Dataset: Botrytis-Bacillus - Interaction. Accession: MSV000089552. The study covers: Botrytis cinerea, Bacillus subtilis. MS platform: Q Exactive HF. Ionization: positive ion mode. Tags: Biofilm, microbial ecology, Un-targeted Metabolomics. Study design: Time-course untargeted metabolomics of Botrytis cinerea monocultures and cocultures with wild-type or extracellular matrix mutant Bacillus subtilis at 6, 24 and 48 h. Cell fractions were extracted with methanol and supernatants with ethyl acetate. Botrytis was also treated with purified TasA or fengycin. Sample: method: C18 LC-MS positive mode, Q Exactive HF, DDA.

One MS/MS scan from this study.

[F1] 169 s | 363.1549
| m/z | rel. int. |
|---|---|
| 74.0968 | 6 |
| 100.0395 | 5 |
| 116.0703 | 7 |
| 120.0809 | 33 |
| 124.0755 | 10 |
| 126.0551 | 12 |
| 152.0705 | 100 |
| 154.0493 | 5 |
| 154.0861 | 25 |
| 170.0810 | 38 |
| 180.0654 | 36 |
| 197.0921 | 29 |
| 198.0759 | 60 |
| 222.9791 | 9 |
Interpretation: Level 4: C18H22N2O6 | [M+H]+.
Peak formulas, by exact mass: 74.0968 C4H12N+; 100.0395 C4H6NO2+; 116.0703 C5H10NO2+; 120.0809 C8H10N+; 124.0755 C7H10NO+; 126.0551 C6H8NO2+; 152.0705 C8H10NO2+; 154.0493 C7H8NO3+; 154.0861 C8H12NO2+; 170.0810 C8H12NO3+ (C10H11NO3 lost); 180.0654 C9H10NO3+ (C9H13NO3 lost); 197.0921 C9H13N2O3+ (C9H10O3 lost); 198.0759 C9H12NO4+ (C9H11NO2 lost)
